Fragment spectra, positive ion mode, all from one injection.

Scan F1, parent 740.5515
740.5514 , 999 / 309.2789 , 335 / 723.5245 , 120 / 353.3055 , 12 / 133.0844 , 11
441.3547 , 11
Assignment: Ion C38H78NO12+, likely [M+NH4]+ of C38H74O12; structure open. Likely class: Fatty Acyls. Confidence 0.97. Observed at 2.8 min.
Chance of each structure for C38H74O12 [M+NH4]+: CCCCCCCCC=CCCCCCCCC(=O)OCCOCCOCCOCCOCCOCCOCCOCCOCCOCCO (in silico): 0.19; other: 0.81
Peak assignments: m/z 740.5514 C38H78NO12+ precursor; m/z 723.5245 C38H75O12+ (NH3 lost); m/z 309.2789 C20H37O2+

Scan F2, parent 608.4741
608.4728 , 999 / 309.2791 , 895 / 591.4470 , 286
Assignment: Ion C32H66NO9+, likely [M+NH4]+ of C32H62O9; structure open. Likely class: Fatty Acyls. Confidence 1.00. Observed at 2.9 min.
Chance of each structure for C32H62O9 [M+NH4]+: CCCCCCCCC=CCCCCCCCC(=O)OCCOCCOCCOCCOCCOCCOCCO (in silico): 0.16; other: 0.84
Peak assignments: m/z 608.4728 C32H66NO9+ precursor; m/z 591.4470 C32H63O9+ (NH3 lost); m/z 309.2791 C20H37O2+

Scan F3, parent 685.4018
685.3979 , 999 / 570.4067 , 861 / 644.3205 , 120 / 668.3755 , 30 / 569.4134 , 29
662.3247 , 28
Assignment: Unassigned. Observed at 2.6 min.

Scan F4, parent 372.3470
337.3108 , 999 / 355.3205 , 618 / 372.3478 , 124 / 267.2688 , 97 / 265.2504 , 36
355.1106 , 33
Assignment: Ion C22H46NO3+, likely [M+NH4]+ of C22H42O3; structure open. Confidence 0.94. Observed at 4.6 min.
Peak assignments: m/z 372.3478 C22H46NO3+ precursor; m/z 355.3205 C22H43O3+ (NH3 lost); m/z 337.3108 C22H41O2+ (H2O + NH3 lost); m/z 267.2688 C18H35O+

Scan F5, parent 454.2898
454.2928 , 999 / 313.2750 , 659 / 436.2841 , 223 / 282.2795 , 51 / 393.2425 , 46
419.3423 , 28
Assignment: Level 3: C21H44NO7P | [M+H]+ | LPE 16:0 or isomer. Belongs to lysophosphatidylethanolamine. Observed at 1.6 min.
Peak assignments: m/z 454.2928 C21H45NO7P+ precursor; m/z 436.2841 C21H43NO6P+ (H2O lost); m/z 393.2425 C19H38O6P+ (C2H7NO lost); m/z 313.2750 C19H37O3+; m/z 282.2795 C18H36NO+

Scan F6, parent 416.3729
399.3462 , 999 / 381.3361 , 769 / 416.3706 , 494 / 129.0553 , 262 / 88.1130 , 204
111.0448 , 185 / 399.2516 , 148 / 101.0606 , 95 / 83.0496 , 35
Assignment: Composition C24H50NO4+; not identified further. Confidence 0.98. Observed at 3.9 min.
Peak assignments: m/z 416.3706 C24H50NO4+ precursor; m/z 399.3462 C24H47O4+ (NH3 lost); m/z 381.3361 C24H45O3+ (H2O + NH3 lost); m/z 129.0553 C6H9O3+; m/z 111.0448 C6H7O2+; m/z 101.0606 C5H9O2+

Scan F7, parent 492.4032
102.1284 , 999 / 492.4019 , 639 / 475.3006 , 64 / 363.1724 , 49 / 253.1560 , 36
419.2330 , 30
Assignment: Composition C28H55NNaO4+; not identified further. This ion alone may not settle the call. Confidence 0.95. Observed at 3.4 min.
Peak assignments: m/z 492.4019 C28H55NNaO4+ precursor; m/z 102.1284 C6H16N+

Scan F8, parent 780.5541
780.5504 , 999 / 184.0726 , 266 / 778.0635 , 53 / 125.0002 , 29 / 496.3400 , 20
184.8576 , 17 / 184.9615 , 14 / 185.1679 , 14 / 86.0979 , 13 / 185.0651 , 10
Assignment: phosphatidylcholine; PC 36:5; C44H78NO8P; [M+H]+. Observed at 5.7 min.
Peak assignments: m/z 780.5504 C44H79NO8P+ precursor; m/z 496.3400 C24H51NO7P+; m/z 184.0726 C9H12O4+•; m/z 125.0002 C2H6O4P+

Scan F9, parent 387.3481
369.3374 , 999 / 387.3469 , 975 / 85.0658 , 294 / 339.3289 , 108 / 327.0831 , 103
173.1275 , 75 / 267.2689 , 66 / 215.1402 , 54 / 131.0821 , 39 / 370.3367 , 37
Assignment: Ion C23H47O4+, likely [M+H]+ of C23H46O4; structure open. Likely class: Fatty Acyls. Confidence 0.97. Observed at 4.0 min.
Chance of each structure for C23H46O4 [M+H]+: [3-hydroxy-2-(hydroxymethyl)-2-methylpropyl] octadecanoate, CCCCCCCCCCCCCCCCCC(=O)OCC(C)(CO)CO: 0.34; other: 0.66
Peak assignments: m/z 387.3469 C23H47O4+ precursor; m/z 369.3374 C23H45O3+ (H2O lost); m/z 267.2689 C18H35O+; m/z 85.0658 C5H9O+

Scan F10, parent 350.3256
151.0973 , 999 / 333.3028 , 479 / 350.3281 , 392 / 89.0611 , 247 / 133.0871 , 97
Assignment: Composition C19H44NO4+; not identified further. This ion alone may not settle the call. Confidence 0.94. Observed at 2.2 min.
Peak assignments: m/z 350.3281 C19H44NO4+ precursor; m/z 151.0973 C6H15O4+

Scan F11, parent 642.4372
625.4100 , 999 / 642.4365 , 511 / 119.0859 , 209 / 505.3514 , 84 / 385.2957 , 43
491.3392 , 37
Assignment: Precursor ion composition C38H60NO7+; no structure assigned. Observed at 4.6 min.
Peak assignments: m/z 642.4365 C38H60NO7+ precursor; m/z 625.4100 C38H57O7+ (NH3 lost); m/z 505.3514 C30H49O6+; m/z 385.2957 C22H41O5+; m/z 119.0859 C9H11+

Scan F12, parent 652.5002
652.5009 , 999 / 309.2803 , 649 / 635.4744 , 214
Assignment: Ion C34H70NO10+, likely [M+NH4]+ of C34H66O10; structure open. Confidence 0.99. Observed at 2.9 min.
Chance of each structure for C34H66O10 [M+NH4]+: CCCCCCCCC=CCCCCCCCC(=O)OCCOCCOCCOCCOCCOCCOCCOCCO: 0.46; other: 0.54
Peak assignments: m/z 652.5009 C34H70NO10+ precursor; m/z 635.4744 C34H67O10+ (NH3 lost); m/z 309.2803 C20H37O2+

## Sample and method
Organism or sample type: Homo sapiens
Study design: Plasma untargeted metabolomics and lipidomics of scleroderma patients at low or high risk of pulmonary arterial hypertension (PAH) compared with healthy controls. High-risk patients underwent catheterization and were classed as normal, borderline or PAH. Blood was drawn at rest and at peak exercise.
Treatment: peak exercise
Clinical group: scleroderma, low risk of PAH
Method: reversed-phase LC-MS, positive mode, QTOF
Material: plasma
Data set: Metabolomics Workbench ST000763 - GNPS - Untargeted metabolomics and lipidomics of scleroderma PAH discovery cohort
